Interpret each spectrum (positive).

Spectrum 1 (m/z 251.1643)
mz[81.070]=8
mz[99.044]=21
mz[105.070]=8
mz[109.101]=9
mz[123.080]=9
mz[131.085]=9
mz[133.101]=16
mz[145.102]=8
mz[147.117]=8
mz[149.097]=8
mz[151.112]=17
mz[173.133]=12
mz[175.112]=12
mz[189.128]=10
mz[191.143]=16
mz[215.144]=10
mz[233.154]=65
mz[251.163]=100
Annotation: Not annotated. Eluted at 439 s.

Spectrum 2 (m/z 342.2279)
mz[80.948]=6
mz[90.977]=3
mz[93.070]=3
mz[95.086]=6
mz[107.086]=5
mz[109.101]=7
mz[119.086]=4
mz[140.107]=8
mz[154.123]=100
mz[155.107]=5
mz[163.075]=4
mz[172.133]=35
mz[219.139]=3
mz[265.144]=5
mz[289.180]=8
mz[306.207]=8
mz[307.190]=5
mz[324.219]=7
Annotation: Ion C18H32NO5+, likely [M+H]+ of C18H31NO5; structure open. Eluted at 440 s.
Peaks: 95.086 C7H11+; 107.086 C8H11+; 109.101 C8H13+; 119.086 C9H11+; 140.107 C8H14NO+; 154.123 C9H16NO+ (C9H16O4 lost); 155.107 C9H15O2+ (C9H17NO3 lost); 172.133 C9H18NO2+ (C9H14O3 lost); 265.144 C15H21O4+ (C3H11NO lost); 289.180 C18H25O3+ (2 H2O + NH3 lost); 306.207 C18H28NO3+ (2 H2O lost); 307.190 C18H27O4+ (H2O + NH3 lost)
Structure candidates for C18H31NO5 [M+H]+, most likely first: O=C(O)CCCCCCCC(=O)NCC1(CC(=O)O)CCCCC1 (in silico) 0.12; not listed 0.88

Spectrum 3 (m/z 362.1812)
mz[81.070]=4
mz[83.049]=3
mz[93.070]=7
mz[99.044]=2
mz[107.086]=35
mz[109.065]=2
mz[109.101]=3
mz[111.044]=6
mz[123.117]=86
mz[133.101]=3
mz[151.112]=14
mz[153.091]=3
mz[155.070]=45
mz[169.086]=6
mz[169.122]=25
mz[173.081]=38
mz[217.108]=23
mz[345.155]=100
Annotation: Ion C16H28NO8+, likely [M+NH4]+ of C16H24O8; structure open. Eluted at 461 s.
Peaks: 81.070 C6H9+; 93.070 C7H9+; 107.086 C8H11+; 111.044 C6H7O2+; 123.117 C9H15+; 151.112 C10H15O+; 155.070 C8H11O3+; 169.086 C9H13O3+ (C7H15NO5 lost); 169.122 C10H17O2+ (C6H11NO6 lost); 173.081 C8H13O4+ (C8H15NO4 lost); 217.108 C10H17O5+ (C6H11NO3 lost); 345.155 C16H25O8+ (NH3 lost)
Structure candidates for C16H24O8 [M+NH4]+, most likely first: 1,4,11,14-tetraoxacycloicosane-5,10,15,20-tetrone, O=C1CCCCC(=O)OCCOC(=O)CCCCC(=O)OCCO1 0.53; 1,6,11,16-tetraoxacycloicosane-2,5,12,15-tetrone, O=C1CCC(=O)OCCCCOC(=O)CCC(=O)OCCCCO1 0.03; not listed 0.44

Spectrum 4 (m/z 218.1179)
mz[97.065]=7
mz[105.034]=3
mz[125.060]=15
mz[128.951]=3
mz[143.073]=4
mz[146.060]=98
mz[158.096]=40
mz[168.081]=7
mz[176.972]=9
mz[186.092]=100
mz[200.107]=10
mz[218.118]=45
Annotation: Ion C13H16NO2+, likely [M+H]+ of C13H15NO2; structure open. Eluted at 471 s.
Peaks: 97.065 C6H9O+ (C7H7NO lost); 125.060 C7H9O2+ (C6H7N lost); 146.060 C9H8NO+ (C4H8O lost); 158.096 C11H12N+ (C2H4O2 lost); 168.081 C12H10N+ (CH6O2 lost); 186.092 C12H12NO+ (CH4O lost); 200.107 C13H14NO+ (H2O lost); 218.118 precursor

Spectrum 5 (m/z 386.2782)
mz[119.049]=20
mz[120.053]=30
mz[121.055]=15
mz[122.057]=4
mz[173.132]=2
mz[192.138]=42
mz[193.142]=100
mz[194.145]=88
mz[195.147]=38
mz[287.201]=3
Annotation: No annotation. Eluted at 479 s.

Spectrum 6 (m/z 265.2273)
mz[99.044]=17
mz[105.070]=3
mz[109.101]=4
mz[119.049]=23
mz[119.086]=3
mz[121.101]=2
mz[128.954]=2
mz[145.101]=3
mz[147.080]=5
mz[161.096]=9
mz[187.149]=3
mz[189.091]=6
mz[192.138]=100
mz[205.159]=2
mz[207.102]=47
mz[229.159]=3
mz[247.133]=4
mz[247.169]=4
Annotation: No annotation. Eluted at 482 s.

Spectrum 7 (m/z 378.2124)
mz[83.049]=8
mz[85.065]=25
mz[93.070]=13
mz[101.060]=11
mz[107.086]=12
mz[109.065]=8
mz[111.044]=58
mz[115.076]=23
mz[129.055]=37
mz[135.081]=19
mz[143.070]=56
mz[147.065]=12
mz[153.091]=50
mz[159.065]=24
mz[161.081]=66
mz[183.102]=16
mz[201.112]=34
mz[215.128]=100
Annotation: Ion C17H32NO8+, likely [M+NH4]+ of C17H28O8; structure open. Class: Carboxylic acids and derivatives. Eluted at 487 s.
Peaks: 83.049 C5H7O+; 85.065 C5H9O+; 93.070 C7H9+; 101.060 C5H9O2+; 107.086 C8H11+; 109.065 C7H9O+; 111.044 C6H7O2+; 115.076 C6H11O2+; 129.055 C6H9O3+; 135.081 C9H11O+; 143.070 C7H11O3+; 147.065 C6H11O4+; 153.091 C9H13O2+; 159.065 C7H11O4+; 161.081 C7H13O4+; 183.102 C10H15O3+ (C7H17NO5 lost); 201.112 C10H17O4+ (C7H15NO4 lost); 215.128 C11H19O4+ (C6H13NO4 lost)
Structure candidates for C17H28O8 [M+NH4]+, most likely first: COC(=O)CCCCC(=O)OCCCCOC(=O)CCCCC(=O)O (in silico) 0.07; O=C(O)CCCCCC(=O)OCCCCOC(=O)CCCCC(=O)O (in silico) 0.04; not listed 0.89

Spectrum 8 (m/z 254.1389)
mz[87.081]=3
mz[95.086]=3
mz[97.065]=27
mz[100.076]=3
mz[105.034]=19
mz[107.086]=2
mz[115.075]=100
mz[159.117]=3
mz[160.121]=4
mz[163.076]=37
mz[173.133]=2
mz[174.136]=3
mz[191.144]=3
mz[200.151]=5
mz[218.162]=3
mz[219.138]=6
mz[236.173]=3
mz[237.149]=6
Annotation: Ion C13H20NO4+, likely [M+NH4]+ of C13H16O4; structure open. Class: Benzene and substituted derivatives. Eluted at 491 s.
Peaks: 97.065 C6H9O+ (C7H11NO3 lost); 105.034 C7H5O+ (C6H15NO3 lost); 115.075 C6H11O2+ (C7H9NO2 lost); 163.076 C10H11O2+ (C3H9NO2 lost)

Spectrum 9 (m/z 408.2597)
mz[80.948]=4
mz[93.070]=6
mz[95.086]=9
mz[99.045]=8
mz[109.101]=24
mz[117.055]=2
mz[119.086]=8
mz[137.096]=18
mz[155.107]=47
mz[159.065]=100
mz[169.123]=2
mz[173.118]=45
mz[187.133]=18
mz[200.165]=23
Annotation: Precursor ion composition C19H38NO8+; no structure assigned. Eluted at 507 s.
Peaks: 93.070 C7H9+; 95.086 C7H11+; 99.045 C5H7O2+; 109.101 C8H13+; 119.086 C9H11+; 137.096 C9H13O+; 155.107 C9H15O2+; 159.065 C7H11O4+; 173.118 C9H17O3+; 187.133 C10H19O3+; 200.165 C11H22NO2+

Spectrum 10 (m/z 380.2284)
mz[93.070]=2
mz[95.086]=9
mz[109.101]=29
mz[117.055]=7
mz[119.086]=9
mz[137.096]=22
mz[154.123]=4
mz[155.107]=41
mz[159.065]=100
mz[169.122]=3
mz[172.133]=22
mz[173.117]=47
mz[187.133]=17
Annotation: Tentative composition C17H34NO8+. Eluted at 508 s.
Peaks: 95.086 C7H11+; 109.101 C8H13+; 117.055 C5H9O3+; 119.086 C9H11+; 137.096 C9H13O+; 155.107 C9H15O2+; 159.065 C7H11O4+; 172.133 C9H18NO2+; 173.117 C9H17O3+; 187.133 C10H19O3+ (C7H15NO5 lost)

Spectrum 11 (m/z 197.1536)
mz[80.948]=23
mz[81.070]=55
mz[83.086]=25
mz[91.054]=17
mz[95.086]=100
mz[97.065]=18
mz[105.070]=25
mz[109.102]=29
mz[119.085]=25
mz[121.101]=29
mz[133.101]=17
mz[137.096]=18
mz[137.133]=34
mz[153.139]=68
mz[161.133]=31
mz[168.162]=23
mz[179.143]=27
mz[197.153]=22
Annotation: Composition C12H21O2+; not identified further. Eluted at 521 s.
Peaks: 81.070 C6H9+ (C6H12O2 lost); 83.086 C6H11+ (C6H10O2 lost); 91.054 C7H7+ (C5H14O2 lost); 95.086 C7H11+ (C5H10O2 lost); 97.065 C6H9O+ (C6H12O lost); 105.070 C8H9+ (C4H12O2 lost); 109.102 C8H13+ (C4H8O2 lost); 119.085 C9H11+ (C3H10O2 lost); 121.101 C9H13+ (C3H8O2 lost); 133.101 C10H13+ (C2H8O2 lost); 137.096 C9H13O+ (C3H8O lost); 137.133 C10H17+ (C2H4O2 lost); 161.133 C12H17+ (2 H2O lost); 179.143 C12H19O+ (H2O lost); 197.153 precursor

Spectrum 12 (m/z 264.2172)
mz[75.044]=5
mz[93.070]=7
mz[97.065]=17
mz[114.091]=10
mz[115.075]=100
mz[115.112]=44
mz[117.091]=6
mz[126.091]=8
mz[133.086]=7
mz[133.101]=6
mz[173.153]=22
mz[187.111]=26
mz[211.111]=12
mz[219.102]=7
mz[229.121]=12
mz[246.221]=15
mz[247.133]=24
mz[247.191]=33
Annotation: Ion C13H30NO4+, likely [M+NH4]+ of C13H26O4; structure open. Eluted at 524 s.
Peaks: 75.044 C3H7O2+ (C10H23NO2 lost); 93.070 C7H9+ (C6H21NO4 lost); 97.065 C6H9O+ (C7H21NO3 lost); 115.075 C6H11O2+ (C7H19NO2 lost); 115.112 C7H15O+ (C6H15NO3 lost); 117.091 C6H13O2+ (C7H17NO2 lost); 133.086 C6H13O3+ (C7H17NO lost); 133.101 C10H13+ (C3H17NO4 lost); 173.153 C10H21O2+ (C3H9NO2 lost); 247.191 C13H27O4+ (NH3 lost)

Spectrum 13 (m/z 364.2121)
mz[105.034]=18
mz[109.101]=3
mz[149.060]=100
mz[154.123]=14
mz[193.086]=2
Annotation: Composition C20H30NO5+; not identified further. Eluted at 528 s.
Peaks: 105.034 C7H5O+; 149.060 C9H9O2+; 154.123 C9H16NO+

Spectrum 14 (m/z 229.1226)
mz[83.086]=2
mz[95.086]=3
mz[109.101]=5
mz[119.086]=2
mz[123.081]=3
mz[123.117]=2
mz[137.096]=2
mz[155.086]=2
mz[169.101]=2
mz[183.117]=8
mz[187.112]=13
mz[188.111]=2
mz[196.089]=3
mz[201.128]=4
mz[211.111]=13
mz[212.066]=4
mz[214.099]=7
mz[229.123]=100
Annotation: Composition C15H17O2+; not identified further. Eluted at 530 s.
Peaks: 83.086 C6H11+ (C9H6O2 lost); 95.086 C7H11+ (C8H6O2 lost); 109.101 C8H13+ (C7H4O2 lost); 119.086 C9H11+ (C6H6O2 lost); 123.081 C8H11O+ (C7H6O lost); 137.096 C9H13O+ (C6H4O lost); 155.086 C12H11+ (C3H6O2 lost); 169.101 C13H13+ (C2H4O2 lost); 183.117 C14H15+ (CH2O2 lost); 187.112 C13H15O+ (C2H2O lost); 196.089 C14H12O+•; 201.128 C14H17O+ (CO lost); 211.111 C15H15O+ (H2O lost); 214.099 C14H14O2+•; 229.123 precursor

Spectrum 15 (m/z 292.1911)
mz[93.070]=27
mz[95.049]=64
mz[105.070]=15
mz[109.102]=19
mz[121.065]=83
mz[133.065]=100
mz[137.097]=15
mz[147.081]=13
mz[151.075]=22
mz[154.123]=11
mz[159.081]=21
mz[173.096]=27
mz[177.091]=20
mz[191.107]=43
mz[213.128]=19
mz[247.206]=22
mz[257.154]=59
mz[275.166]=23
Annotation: Composition C17H26NO3+; not identified further. Eluted at 544 s.
Peaks: 93.070 C7H9+ (C10H17NO3 lost); 95.049 C6H7O+ (C11H19NO2 lost); 105.070 C8H9+ (C9H17NO3 lost); 109.102 C8H13+ (C9H13NO3 lost); 121.065 C8H9O+ (C9H17NO2 lost); 133.065 C9H9O+ (C8H17NO2 lost); 137.097 C9H13O+ (C8H13NO2 lost); 147.081 C10H11O+ (C7H15NO2 lost); 151.075 C9H11O2+ (C8H15NO lost); 154.123 C9H16NO+ (C8H10O2 lost); 159.081 C11H11O+ (C6H15NO2 lost); 173.096 C12H13O+ (C5H13NO2 lost); 177.091 C11H13O2+ (C6H13NO lost); 191.107 C12H15O2+ (C5H11NO lost); 213.128 C15H17O+ (C2H9NO2 lost); 257.154 C17H21O2+ (H2O + NH3 lost)

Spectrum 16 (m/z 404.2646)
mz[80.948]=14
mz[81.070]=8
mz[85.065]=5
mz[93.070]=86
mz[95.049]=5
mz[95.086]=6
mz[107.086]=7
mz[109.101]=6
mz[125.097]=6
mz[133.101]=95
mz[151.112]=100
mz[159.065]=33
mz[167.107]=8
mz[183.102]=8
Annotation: Composition C20H38NO7+; not identified further. Eluted at 549 s.
Peaks: 81.070 C6H9+; 85.065 C5H9O+; 93.070 C7H9+; 95.049 C6H7O+; 95.086 C7H11+; 107.086 C8H11+; 109.101 C8H13+; 125.097 C8H13O+; 133.101 C10H13+; 151.112 C10H15O+; 159.065 C7H11O4+; 167.107 C10H15O2+; 183.102 C10H15O3+

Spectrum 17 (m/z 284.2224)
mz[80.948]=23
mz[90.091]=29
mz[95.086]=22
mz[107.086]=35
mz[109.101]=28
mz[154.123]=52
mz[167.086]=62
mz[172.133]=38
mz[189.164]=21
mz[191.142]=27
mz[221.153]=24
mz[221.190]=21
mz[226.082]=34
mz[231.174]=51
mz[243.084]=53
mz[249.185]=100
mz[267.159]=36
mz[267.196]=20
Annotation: Composition C16H30NO3+; not identified further. Eluted at 552 s.
Peaks: 95.086 C7H11+ (C9H19NO3 lost); 107.086 C8H11+ (C8H19NO3 lost); 109.101 C8H13+ (C8H17NO3 lost); 154.123 C9H16NO+ (C7H14O2 lost); 172.133 C9H18NO2+ (C7H12O lost); 189.164 C14H21+ (C2H9NO3 lost); 191.142 C13H19O+ (C3H11NO2 lost); 221.153 C14H21O2+ (C2H9NO lost); 221.190 C15H25O+ (CH5NO2 lost); 231.174 C16H23O+ (2 H2O + NH3 lost); 249.185 C16H25O2+ (H2O + NH3 lost); 267.196 C16H27O3+ (NH3 lost)

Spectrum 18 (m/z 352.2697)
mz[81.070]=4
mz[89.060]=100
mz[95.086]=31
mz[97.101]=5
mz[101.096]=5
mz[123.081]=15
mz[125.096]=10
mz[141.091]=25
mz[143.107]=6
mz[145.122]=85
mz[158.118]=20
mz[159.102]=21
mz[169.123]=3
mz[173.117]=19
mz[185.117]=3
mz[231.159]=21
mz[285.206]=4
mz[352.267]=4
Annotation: Composition C17H38NO6+; not identified further. Eluted at 553 s.
Peaks: 89.060 C4H9O2+; 95.086 C7H11+; 97.101 C7H13+; 101.096 C6H13O+; 123.081 C8H11O+; 125.096 C8H13O+; 141.091 C8H13O2+; 143.107 C8H15O2+; 145.122 C8H17O2+; 158.118 C8H16NO2+ (C9H22O4 lost); 159.102 C8H15O3+ (C9H23NO3 lost); 173.117 C9H17O3+ (C8H21NO3 lost); 285.206 C16H29O4+ (CH9NO2 lost); 352.267 precursor

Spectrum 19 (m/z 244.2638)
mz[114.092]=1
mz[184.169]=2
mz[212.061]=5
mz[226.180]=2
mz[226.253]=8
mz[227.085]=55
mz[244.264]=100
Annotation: No confident match or formula. Eluted at 554 s.

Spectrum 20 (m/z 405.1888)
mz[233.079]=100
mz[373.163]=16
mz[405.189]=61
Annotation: Composition C20H30NaO7+; not identified further. Eluted at 561 s.
Peaks: 233.079 C11H14NaO4+ (C9H16O3 lost); 373.163 C19H26NaO6+ (CH4O lost); 405.189 precursor

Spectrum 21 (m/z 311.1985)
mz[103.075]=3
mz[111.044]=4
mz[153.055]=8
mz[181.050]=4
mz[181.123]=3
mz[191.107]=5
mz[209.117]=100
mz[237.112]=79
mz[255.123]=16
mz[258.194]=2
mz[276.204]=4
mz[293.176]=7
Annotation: Unknown. Eluted at 562 s.

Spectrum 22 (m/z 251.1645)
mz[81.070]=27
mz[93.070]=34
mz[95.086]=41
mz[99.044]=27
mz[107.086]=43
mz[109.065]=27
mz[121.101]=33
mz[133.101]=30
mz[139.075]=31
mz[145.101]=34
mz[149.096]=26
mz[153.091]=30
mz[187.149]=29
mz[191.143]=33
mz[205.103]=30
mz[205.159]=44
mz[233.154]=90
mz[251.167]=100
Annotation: No annotation. Eluted at 563 s.

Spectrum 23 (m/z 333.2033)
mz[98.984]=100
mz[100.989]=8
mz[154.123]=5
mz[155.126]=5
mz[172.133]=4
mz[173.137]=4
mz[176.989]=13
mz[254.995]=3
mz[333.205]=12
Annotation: No confident match or formula. Eluted at 568 s.

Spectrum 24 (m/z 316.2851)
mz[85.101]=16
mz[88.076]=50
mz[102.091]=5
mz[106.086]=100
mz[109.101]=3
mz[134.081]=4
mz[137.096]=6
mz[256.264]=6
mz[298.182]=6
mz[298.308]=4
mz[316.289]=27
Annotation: Composition C18H38NO3+; not identified further. Eluted at 572 s.
Peaks: 85.101 C6H13+; 88.076 C4H10NO+; 102.091 C5H12NO+; 106.086 C4H12NO2+; 134.081 C5H12NO3+ (C13H26 lost); 137.096 C9H13O+ (C9H25NO2 lost); 256.264 C16H34NO+ (C2H4O2 lost); 316.289 precursor

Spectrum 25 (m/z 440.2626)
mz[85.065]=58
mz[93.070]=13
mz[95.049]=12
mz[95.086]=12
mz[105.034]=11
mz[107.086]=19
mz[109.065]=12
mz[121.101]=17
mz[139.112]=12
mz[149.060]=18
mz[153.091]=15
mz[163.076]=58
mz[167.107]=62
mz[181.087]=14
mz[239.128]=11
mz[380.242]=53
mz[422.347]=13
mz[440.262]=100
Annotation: Ion C23H38NO7+, likely [M+NH4]+ of C23H34O7; structure open. Eluted at 580 s.
Peaks: 85.065 C5H9O+; 93.070 C7H9+; 95.049 C6H7O+; 95.086 C7H11+; 105.034 C7H5O+; 107.086 C8H11+; 109.065 C7H9O+; 121.101 C9H13+; 139.112 C9H15O+; 149.060 C9H9O2+; 153.091 C9H13O2+; 163.076 C10H11O2+; 167.107 C10H15O2+; 239.128 C13H19O4+; 440.262 precursor

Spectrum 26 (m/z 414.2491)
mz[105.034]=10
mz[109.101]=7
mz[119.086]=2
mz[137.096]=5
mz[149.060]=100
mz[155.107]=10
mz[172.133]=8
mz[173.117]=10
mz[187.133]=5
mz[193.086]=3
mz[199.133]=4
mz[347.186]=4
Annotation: Composition C21H36NO7+; not identified further. Eluted at 582 s.
Peaks: 105.034 C7H5O+; 109.101 C8H13+; 137.096 C9H13O+; 149.060 C9H9O2+; 155.107 C9H15O2+; 172.133 C9H18NO2+; 173.117 C9H17O3+; 187.133 C10H19O3+; 199.133 C11H19O3+

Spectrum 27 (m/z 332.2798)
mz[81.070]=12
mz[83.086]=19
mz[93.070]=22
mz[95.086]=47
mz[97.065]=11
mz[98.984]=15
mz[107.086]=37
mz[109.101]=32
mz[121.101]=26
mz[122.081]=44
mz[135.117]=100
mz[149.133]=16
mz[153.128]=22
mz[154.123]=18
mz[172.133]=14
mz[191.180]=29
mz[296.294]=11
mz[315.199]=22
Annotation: Composition C18H38NO4+; not identified further. Eluted at 583 s.
Peaks: 81.070 C6H9+; 83.086 C6H11+; 93.070 C7H9+; 95.086 C7H11+; 97.065 C6H9O+; 107.086 C8H11+; 109.101 C8H13+; 121.101 C9H13+; 135.117 C10H15+ (C8H23NO4 lost); 149.133 C11H17+ (C7H21NO4 lost); 153.128 C10H17O+ (C8H21NO3 lost); 154.123 C9H16NO+ (C9H22O3 lost); 172.133 C9H18NO2+ (C9H20O2 lost)

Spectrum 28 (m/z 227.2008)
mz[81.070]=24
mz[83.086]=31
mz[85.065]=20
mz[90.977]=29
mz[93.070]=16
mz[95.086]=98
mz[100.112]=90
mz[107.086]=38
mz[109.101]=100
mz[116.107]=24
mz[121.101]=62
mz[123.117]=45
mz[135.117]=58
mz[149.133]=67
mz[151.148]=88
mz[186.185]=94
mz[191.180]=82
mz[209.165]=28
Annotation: Ion C14H27O2+, likely [M+H]+ of C14H26O2; structure open. Eluted at 588 s.
Peaks: 81.070 C6H9+ (C8H18O2 lost); 83.086 C6H11+ (C8H16O2 lost); 85.065 C5H9O+ (C9H18O lost); 93.070 C7H9+ (C7H18O2 lost); 95.086 C7H11+ (C7H16O2 lost); 107.086 C8H11+ (C6H16O2 lost); 109.101 C8H13+ (C6H14O2 lost); 121.101 C9H13+ (C5H14O2 lost); 123.117 C9H15+ (C5H12O2 lost); 149.133 C11H17+ (C3H10O2 lost); 151.148 C11H19+ (C3H8O2 lost); 191.180 C14H23+ (2 H2O lost)

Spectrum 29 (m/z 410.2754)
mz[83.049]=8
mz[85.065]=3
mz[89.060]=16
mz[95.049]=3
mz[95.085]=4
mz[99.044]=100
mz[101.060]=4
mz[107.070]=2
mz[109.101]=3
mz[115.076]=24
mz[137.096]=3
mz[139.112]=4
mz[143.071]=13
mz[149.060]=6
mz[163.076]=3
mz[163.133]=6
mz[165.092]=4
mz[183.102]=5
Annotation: Ion C19H40NO8+, likely [M+NH4]+ of C19H36O8; structure open. Eluted at 589 s.
Peaks: 83.049 C5H7O+; 89.060 C4H9O2+; 95.085 C7H11+; 99.044 C5H7O2+; 115.076 C6H11O2+; 143.071 C7H11O3+; 149.060 C9H9O2+; 163.133 C8H19O3+; 183.102 C10H15O3+

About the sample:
Source given for the study: environmental samples
Acquired on: Q Exactive
Study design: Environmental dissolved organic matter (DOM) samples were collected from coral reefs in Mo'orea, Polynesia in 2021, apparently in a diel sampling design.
Material: reef water dissolved organic matter
Setting: coral reef
Title: Moorea2021 Diel PearlJam Recharge
Accession: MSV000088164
